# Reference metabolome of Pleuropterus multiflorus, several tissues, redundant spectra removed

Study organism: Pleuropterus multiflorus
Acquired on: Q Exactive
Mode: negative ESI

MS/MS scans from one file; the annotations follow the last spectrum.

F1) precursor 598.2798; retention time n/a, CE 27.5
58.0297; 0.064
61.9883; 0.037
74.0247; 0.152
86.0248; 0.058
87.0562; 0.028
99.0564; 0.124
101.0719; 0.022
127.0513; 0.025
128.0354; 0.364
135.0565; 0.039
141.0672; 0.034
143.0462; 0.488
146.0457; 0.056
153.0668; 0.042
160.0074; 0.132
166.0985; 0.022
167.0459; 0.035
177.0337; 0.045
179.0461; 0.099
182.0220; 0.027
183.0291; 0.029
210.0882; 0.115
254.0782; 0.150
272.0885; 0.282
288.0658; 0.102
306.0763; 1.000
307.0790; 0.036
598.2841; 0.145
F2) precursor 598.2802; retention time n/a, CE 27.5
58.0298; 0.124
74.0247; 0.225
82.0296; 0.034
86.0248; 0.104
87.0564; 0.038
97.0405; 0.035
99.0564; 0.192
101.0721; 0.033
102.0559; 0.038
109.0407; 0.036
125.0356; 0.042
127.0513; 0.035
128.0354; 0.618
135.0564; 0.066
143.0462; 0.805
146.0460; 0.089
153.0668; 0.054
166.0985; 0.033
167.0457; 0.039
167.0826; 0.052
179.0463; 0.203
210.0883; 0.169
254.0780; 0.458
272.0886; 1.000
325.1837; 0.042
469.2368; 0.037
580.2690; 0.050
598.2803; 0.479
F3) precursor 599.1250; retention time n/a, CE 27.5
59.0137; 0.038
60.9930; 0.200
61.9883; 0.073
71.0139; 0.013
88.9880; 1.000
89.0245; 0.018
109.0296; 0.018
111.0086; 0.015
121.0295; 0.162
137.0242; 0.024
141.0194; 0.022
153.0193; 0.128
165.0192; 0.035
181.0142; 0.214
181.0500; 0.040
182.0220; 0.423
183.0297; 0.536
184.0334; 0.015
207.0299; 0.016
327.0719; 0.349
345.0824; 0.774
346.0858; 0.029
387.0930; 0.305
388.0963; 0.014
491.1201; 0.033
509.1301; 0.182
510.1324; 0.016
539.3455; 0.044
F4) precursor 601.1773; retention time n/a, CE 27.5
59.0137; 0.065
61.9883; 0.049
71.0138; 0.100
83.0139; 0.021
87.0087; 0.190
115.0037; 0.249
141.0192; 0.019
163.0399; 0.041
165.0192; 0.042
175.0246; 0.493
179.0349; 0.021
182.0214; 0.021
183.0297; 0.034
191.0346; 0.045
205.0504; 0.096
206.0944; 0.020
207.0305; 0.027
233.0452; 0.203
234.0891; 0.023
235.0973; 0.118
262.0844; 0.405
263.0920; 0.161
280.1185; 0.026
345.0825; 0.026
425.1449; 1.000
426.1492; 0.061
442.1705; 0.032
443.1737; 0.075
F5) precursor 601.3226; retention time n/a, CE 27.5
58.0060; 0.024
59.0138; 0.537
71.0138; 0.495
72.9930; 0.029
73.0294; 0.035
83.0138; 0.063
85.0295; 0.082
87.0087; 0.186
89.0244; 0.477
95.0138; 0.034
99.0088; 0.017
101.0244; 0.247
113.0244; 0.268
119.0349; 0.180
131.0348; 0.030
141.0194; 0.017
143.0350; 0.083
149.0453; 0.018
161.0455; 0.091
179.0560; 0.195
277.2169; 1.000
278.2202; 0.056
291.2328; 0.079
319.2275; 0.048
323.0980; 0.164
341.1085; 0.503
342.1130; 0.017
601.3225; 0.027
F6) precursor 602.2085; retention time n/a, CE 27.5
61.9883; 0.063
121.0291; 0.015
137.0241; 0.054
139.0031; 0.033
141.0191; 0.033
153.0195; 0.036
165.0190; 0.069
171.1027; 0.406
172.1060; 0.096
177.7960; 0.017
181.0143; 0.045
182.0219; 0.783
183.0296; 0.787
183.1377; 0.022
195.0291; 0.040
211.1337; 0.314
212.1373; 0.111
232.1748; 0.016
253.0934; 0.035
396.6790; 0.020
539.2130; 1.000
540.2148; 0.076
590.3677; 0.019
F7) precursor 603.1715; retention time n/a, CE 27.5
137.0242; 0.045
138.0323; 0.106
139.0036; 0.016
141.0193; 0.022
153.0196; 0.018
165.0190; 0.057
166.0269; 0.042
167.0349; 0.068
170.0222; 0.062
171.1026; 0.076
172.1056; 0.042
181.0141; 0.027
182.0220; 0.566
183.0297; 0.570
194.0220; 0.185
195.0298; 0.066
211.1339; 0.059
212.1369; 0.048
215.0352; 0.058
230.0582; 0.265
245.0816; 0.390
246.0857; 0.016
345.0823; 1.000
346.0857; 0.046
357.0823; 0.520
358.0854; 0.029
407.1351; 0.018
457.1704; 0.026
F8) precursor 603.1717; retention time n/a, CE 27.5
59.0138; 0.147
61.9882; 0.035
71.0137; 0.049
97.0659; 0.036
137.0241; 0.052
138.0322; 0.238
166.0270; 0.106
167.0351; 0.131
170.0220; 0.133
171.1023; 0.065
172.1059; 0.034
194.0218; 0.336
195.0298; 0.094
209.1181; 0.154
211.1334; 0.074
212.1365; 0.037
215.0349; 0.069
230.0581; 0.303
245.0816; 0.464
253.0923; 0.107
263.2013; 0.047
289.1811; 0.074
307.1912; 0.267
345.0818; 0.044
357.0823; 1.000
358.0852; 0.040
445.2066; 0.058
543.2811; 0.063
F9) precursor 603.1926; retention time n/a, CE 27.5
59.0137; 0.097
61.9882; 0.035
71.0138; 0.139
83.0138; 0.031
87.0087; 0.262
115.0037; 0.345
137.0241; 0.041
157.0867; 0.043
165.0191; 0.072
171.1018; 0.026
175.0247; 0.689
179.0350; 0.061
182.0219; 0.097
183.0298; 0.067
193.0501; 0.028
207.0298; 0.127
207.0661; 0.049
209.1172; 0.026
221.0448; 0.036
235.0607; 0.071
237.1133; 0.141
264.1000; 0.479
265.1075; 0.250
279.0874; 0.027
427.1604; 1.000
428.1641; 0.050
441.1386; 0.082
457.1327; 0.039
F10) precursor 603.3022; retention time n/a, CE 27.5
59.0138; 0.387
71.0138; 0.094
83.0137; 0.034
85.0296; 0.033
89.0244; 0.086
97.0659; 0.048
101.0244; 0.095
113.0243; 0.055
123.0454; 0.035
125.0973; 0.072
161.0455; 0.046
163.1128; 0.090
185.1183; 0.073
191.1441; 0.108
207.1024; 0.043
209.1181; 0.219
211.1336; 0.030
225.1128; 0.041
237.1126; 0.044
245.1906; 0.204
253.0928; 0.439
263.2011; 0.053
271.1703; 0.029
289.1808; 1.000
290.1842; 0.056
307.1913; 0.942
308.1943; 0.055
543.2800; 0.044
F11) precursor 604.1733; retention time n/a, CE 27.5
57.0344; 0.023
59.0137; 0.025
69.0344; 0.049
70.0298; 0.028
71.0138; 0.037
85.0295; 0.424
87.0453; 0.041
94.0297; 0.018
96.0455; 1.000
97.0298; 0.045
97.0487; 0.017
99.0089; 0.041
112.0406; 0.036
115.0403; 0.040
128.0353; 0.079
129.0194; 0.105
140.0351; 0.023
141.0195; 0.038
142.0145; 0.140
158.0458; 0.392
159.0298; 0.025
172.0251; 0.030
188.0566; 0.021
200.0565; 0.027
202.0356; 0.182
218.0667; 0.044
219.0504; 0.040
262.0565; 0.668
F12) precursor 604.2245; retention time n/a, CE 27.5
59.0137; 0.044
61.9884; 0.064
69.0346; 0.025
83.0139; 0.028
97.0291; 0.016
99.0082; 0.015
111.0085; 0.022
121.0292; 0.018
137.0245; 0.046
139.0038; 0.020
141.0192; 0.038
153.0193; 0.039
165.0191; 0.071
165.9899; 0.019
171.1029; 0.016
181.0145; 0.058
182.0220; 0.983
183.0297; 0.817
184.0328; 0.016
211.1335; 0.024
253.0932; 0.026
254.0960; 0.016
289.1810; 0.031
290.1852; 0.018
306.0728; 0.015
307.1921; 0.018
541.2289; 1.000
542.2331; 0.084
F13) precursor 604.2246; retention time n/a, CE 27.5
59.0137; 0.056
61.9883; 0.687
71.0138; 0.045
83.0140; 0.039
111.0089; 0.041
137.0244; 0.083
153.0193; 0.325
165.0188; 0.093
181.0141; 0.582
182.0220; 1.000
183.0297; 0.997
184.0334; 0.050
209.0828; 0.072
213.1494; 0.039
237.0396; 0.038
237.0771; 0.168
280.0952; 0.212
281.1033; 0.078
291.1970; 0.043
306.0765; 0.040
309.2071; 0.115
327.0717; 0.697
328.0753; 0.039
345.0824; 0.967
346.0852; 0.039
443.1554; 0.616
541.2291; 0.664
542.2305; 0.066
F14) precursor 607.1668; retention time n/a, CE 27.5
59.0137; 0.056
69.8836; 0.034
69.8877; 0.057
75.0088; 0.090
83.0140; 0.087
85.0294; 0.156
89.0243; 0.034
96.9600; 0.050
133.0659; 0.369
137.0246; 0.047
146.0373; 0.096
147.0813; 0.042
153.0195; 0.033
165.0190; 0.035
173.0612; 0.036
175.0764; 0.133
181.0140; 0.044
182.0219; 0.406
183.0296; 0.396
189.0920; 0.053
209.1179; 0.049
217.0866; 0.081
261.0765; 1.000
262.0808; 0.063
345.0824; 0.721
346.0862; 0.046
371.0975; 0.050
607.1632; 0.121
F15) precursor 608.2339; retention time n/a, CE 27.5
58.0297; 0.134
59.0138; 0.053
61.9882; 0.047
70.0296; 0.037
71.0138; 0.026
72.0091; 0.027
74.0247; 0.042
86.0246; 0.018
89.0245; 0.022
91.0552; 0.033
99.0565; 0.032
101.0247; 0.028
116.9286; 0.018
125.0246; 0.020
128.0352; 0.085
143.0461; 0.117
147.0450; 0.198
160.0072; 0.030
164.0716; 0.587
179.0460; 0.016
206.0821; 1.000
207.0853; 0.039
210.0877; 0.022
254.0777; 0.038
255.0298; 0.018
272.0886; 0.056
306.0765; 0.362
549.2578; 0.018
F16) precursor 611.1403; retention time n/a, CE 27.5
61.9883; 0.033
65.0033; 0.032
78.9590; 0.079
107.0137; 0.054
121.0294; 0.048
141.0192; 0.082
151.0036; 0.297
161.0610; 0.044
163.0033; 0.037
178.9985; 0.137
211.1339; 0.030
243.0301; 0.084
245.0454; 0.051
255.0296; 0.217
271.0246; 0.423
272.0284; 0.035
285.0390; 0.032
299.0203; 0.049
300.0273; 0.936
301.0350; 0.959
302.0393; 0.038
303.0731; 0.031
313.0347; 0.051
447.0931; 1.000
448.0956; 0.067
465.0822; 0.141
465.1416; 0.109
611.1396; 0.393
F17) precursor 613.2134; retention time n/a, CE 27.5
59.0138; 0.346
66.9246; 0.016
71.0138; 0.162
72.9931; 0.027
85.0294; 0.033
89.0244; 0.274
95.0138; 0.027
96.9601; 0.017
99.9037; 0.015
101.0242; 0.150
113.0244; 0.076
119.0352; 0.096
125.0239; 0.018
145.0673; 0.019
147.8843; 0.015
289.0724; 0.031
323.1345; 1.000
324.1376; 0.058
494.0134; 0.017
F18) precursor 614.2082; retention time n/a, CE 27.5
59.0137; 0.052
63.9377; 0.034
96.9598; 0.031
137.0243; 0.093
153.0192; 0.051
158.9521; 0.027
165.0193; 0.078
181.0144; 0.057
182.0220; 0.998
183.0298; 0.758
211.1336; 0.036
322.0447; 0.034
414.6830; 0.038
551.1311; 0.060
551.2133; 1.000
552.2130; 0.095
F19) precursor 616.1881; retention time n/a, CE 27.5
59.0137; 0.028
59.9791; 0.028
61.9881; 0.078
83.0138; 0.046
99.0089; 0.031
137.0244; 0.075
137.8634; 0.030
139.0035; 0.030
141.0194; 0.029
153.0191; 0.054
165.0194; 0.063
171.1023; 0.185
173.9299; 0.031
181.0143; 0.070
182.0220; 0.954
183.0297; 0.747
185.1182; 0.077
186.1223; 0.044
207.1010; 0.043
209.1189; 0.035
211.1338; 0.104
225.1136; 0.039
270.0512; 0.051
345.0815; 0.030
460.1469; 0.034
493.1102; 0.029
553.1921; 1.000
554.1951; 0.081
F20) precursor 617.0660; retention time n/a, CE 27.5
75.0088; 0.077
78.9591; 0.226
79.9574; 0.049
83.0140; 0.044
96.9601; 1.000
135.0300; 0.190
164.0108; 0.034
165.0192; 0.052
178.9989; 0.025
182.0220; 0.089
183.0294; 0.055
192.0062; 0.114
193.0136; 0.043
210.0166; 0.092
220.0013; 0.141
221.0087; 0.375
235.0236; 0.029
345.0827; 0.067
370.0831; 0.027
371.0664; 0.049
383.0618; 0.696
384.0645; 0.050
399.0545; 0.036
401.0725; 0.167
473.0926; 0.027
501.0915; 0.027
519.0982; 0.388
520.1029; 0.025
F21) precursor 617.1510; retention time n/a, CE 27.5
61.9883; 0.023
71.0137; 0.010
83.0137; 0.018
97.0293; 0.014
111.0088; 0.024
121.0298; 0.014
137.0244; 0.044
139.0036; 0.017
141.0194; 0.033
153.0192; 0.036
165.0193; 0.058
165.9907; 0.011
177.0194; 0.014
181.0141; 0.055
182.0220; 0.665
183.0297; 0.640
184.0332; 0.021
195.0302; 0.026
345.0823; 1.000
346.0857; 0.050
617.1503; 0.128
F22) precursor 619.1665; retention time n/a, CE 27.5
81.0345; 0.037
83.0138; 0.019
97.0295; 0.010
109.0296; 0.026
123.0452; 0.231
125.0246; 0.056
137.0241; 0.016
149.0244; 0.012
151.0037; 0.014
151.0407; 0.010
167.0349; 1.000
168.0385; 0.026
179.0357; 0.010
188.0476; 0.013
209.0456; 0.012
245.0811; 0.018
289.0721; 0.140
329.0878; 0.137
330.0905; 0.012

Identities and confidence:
F1 (598.2798): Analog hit: 14,15-LTC4 (LMFA03020031) | CCCCCC(O)C(C=CC=CC=CCC=CCCCC(=O)O)SCC(N=C(O)CCC(N)C(=O)O)C(O)=NCC(=O)O | [M-H]- | delta -26.0157 | -C2H2. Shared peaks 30, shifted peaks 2. Ion C28H44N3O9S-, neutral C28H45N3O9S. Probably C2H2 fewer; the site is not known. Treat the relationship as a lead only.
Peak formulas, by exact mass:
  598.2841: C28H44N3O9S- precursor
  306.0763: C10H16N3O6S-
  288.0658: C10H14N3O5S-
  272.0885: C10H14N3O6-
  254.0782: C10H12N3O5-
  210.0882: C9H12N3O3-
  179.0461: C8H7N2O3-
  167.0459: C7H7N2O3-
  166.0985: C8H12N3O-
  160.0074: C5H6NO3S-
  153.0668: C7H9N2O2-
  146.0457: C5H8NO4-
  143.0462: C5H7N2O3-
  141.0672: C6H9N2O2-
  135.0565: C7H7N2O-
  128.0354: C5H6NO3-
  127.0513: C5H7N2O2-
  101.0719: C4H9N2O-
  99.0564: C4H7N2O-
  87.0562: C3H7N2O-
  86.0248: C3H4NO2-
  74.0247: C2H4NO2-
  58.0297: C2H4NO-
F2 (598.2802): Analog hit: 14,15-LTC4 (LMFA03020031) | CCCCCC(O)C(C=CC=CC=CCC=CCCCC(=O)O)SCC(N=C(O)CCC(N)C(=O)O)C(O)=NCC(=O)O | [M-H]- | delta -26.0157 | -C2H2. (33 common, 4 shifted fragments) That gives C28H45N3O9S ([M-H]-). Reads as C2H2 fewer.
Peak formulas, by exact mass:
  598.2803: C28H44N3O9S- precursor
  580.2690: C28H42N3O8S- loss of H2O
  272.0886: C10H14N3O6-
  254.0780: C10H12N3O5-
  210.0883: C9H12N3O3-
  179.0463: C8H7N2O3-
  167.0826: C8H11N2O2-
  167.0457: C7H7N2O3-
  166.0985: C8H12N3O-
  153.0668: C7H9N2O2-
  146.0460: C5H8NO4-
  143.0462: C5H7N2O3-
  135.0564: C7H7N2O-
  128.0354: C5H6NO3-
  127.0513: C5H7N2O2-
  125.0356: C5H5N2O2-
  109.0407: C5H5N2O-
  102.0559: C4H8NO2-
  101.0721: C4H9N2O-
  99.0564: C4H7N2O-
  87.0564: C3H7N2O-
  86.0248: C3H4NO2-
  74.0247: C2H4NO2-
  58.0298: C2H4NO-
F3 (599.1250): Best ion formula, uncertain: C25H27O17-.
Peak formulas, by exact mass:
  509.1301: C23H25O13- loss of C2H2O4
  387.0930: C16H19O11-
  345.0824: C14H17O10-
  327.0719: C14H15O9-
  183.0297: C8H7O5-
  182.0220: C8H6O5-•
  181.0500: C9H9O4-
  181.0142: C8H5O5-
  153.0193: C7H5O4-
  121.0295: C7H5O2-
  88.9880: C2HO4-
  60.9930: CHO3-
F4 (601.1773): Best ion formula, uncertain: C26H33O16-.
Peak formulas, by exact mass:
  443.1737: C24H27O8- loss of C2H6O8
  425.1449: C20H25O10- loss of C6H8O6
  263.0920: C14H15O5-
  262.0844: C14H14O5-•
  235.0973: C13H15O4-
  233.0452: C12H9O5-
  205.0504: C11H9O4-
  191.0346: C10H7O4-
  175.0246: C6H7O6-
  165.0192: C8H5O4-
  163.0399: C9H7O3-
  115.0037: C4H3O4-
  87.0087: C3H3O3-
  71.0138: C3H3O2-
  59.0137: C2H3O2-
F5 (601.3226): Likely formula C30H50O12 ([M-H]-, ion C30H49O12-).
Peak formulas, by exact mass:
  601.3225: C30H49O12- precursor
  341.1085: C12H21O11-
  323.0980: C12H19O10-
  319.2275: C20H31O3-
  291.2328: C19H31O2-
  277.2169: C18H29O2-
  179.0560: C6H11O6-
  161.0455: C6H9O5-
  143.0350: C6H7O4-
  119.0349: C4H7O4-
  113.0244: C5H5O3-
  101.0244: C4H5O3-
  89.0244: C3H5O3-
  87.0087: C3H3O3-
  85.0295: C4H5O2-
  83.0138: C4H3O2-
  71.0138: C3H3O2-
  59.0138: C2H3O2-
Chance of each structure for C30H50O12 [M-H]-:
  0.11 CCC=CCC=CCC=CCCCCCCCC(=O)OCC1OC(OC2(CO)OC(CO)C(O)C2O)C(O)C(O)C1O
  0.04 CCC=CCC=CCC=CCCCCCCCC(=O)OCC1OC(CO)(OC2OC(CO)C(O)C(O)C2O)C(O)C1O
  0.85 something else
F6 (602.2085): No annotation.
F7 (603.1715): Best formula C29H32O14 as [M-H]-; not identified further.
Peak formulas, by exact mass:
  357.0823: C15H17O10-
  345.0823: C14H17O10-
  245.0816: C14H13O4-
  230.0582: C13H10O4-•
  215.0352: C12H7O4-
  211.1339: C12H19O3-
  195.0298: C9H7O5-
  194.0220: C9H6O5-•
  183.0297: C8H7O5-
  182.0220: C8H6O5-•
  171.1026: C9H15O3-
  167.0349: C8H7O4-
  165.0190: C8H5O4-
  138.0323: C7H6O3-•
  137.0242: C7H5O3-
F8 (603.1717): Best ion formula, uncertain: C29H31O14-.
Peak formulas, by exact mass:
  357.0823: C15H17O10-
  289.1811: C18H25O3-
  253.0923: C9H17O8-
  245.0816: C14H13O4-
  230.0581: C13H10O4-•
  215.0349: C12H7O4-
  211.1334: C12H19O3-
  209.1181: C12H17O3-
  195.0298: C9H7O5-
  194.0218: C9H6O5-•
  171.1023: C9H15O3-
  170.0220: C7H6O5-•
  167.0351: C8H7O4-
  166.0270: C8H6O4-•
  138.0322: C7H6O3-•
  137.0241: C7H5O3-
  71.0137: C3H3O2-
  59.0138: C2H3O2-
F9 (603.1926): Ion formula C26H35O16-; adduct and structure open.
Peak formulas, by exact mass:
  427.1604: C20H27O10- loss of C6H8O6
  264.1000: C14H16O5-•
  237.1133: C13H17O4-
  235.0607: C12H11O5-
  207.0661: C11H11O4-
  207.0298: C10H7O5-
  183.0298: C8H7O5-
  179.0350: C9H7O4-
  175.0247: C6H7O6-
  165.0191: C8H5O4-
  157.0867: C8H13O3-
  137.0241: C7H5O3-
  115.0037: C4H3O4-
  87.0087: C3H3O3-
  71.0138: C3H3O2-
  59.0137: C2H3O2-
F10 (603.3022): Ion formula C29H47O13-; adduct and structure open.
Peak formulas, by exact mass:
  543.2800: C27H43O11- loss of C2H4O2
  307.1913: C18H27O4-
  289.1808: C18H25O3-
  263.2011: C17H27O2-
  253.0928: C9H17O8-
  245.1906: C17H25O-
  225.1128: C12H17O4-
  209.1181: C12H17O3-
  207.1024: C12H15O3-
  191.1441: C13H19O-
  185.1183: C10H17O3-
  163.1128: C11H15O-
  161.0455: C6H9O5-
  125.0973: C8H13O-
  113.0243: C5H5O3-
  101.0244: C4H5O3-
  97.0659: C6H9O-
  89.0244: C3H5O3-
  71.0138: C3H3O2-
  59.0138: C2H3O2-
F11 (604.1733): Ion formula C21H34NO19-; adduct and structure open.
Peak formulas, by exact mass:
  262.0565: C9H12NO8-
  218.0667: C8H12NO6-
  202.0356: C7H8NO6-
  158.0458: C6H8NO4-
  142.0145: C5H4NO4-
  129.0194: C5H5O4-
  128.0353: C5H6NO3-
  115.0403: C5H7O3-
  99.0089: C4H3O3-
  97.0298: C5H5O2-
  96.0455: C5H6NO-
  87.0453: C4H7O2-
  85.0295: C4H5O2-
  69.0344: C4H5O-
F12 (604.2245): Precursor ion composition C26H38NO15-; no structure assigned.
Peak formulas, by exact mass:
  183.0297: C8H7O5-
  182.0220: C8H6O5-•
  181.0145: C8H5O5-
  165.0191: C8H5O4-
  137.0245: C7H5O3-
  59.0137: C2H3O2-
F13 (604.2246): Level 4: C26H38NO15-.
Peak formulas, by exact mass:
  443.1554: C20H27O11- loss of C6H11NO4
  345.0824: C14H17O10-
  327.0717: C14H15O9-
  309.2071: C18H29O4-
  306.0765: C18H12NO4-
  291.1970: C18H27O3-
  281.1033: C14H17O6-
  280.0952: C14H16O6-•
  237.0771: C12H13O5-
  209.0828: C11H13O4-
  183.0297: C8H7O5-
  182.0220: C8H6O5-•
  181.0141: C8H5O5-
  165.0188: C8H5O4-
  153.0193: C7H5O4-
  137.0244: C7H5O3-
  111.0089: C5H3O3-
  71.0138: C3H3O2-
  59.0137: C2H3O2-
F14 (607.1668): Best ion formula, uncertain: C28H31O15-.
Peak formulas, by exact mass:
  607.1632: C28H31O15- precursor
  371.0975: C16H19O10-
  345.0824: C14H17O10-
  261.0765: C14H13O5-
  217.0866: C13H13O3-
  209.1179: C12H17O3-
  189.0920: C12H13O2-
  183.0296: C8H7O5-
  182.0219: C8H6O5-•
  181.0140: C8H5O5-
  175.0764: C11H11O2-
  147.0813: C10H11O-
  137.0246: C7H5O3-
  133.0659: C9H9O-
  85.0294: C4H5O2-
  83.0140: C4H3O2-
  75.0088: C2H3O3-
  59.0137: C2H3O2-
F15 (608.2339): Ion formula C29H38NO13-; adduct and structure open.
Peak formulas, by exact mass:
  306.0765: C18H12NO4-
  206.0821: C11H12NO3-
  164.0716: C9H10NO2-
  147.0450: C9H7O2-
  128.0352: C5H6NO3-
  74.0247: C2H4NO2-
  59.0138: C2H3O2-
  58.0297: C2H4NO-
F16 (611.1403): Likely formula C30H28O14 ([M-H]-, ion C30H27O14-). Likely class: Flavonoids.
Peak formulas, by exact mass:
  611.1396: C30H27O14- precursor
  465.0822: C24H17O10- loss of C6H10O4
  447.0931: C21H19O11- loss of C9H8O3
  313.0347: C16H9O7-
  301.0350: C15H9O7-
  300.0273: C15H8O7-•
  245.0454: C13H9O5-
  243.0301: C13H7O5-
  161.0610: C10H9O2-
  141.0192: C6H5O4-
  121.0294: C7H5O2-
F17 (613.2134): Level 4: C28H38O15 | [M-H]-.
Peak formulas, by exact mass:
  323.1345: C13H23O9-
  119.0352: C4H7O4-
  113.0244: C5H5O3-
  101.0242: C4H5O3-
  89.0244: C3H5O3-
  71.0138: C3H3O2-
  59.0138: C2H3O2-
F18 (614.2082): Unknown.
F19 (616.1881): No confident match or formula.
F20 (617.0660): No confident match or formula.
F21 (617.1510): Best ion formula, uncertain: C29H29O15-.
Peak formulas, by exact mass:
  617.1503: C29H29O15- precursor
  345.0823: C14H17O10-
  183.0297: C8H7O5-
  182.0220: C8H6O5-•
  181.0141: C8H5O5-
  165.0193: C8H5O4-
  137.0244: C7H5O3-
F22 (619.1665): Best ion formula, uncertain: C29H31O15-.
Peak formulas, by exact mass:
  329.0878: C14H17O9-
  289.0721: C15H13O6-
  167.0349: C8H7O4-
  125.0246: C6H5O3-
  123.0452: C7H7O2-
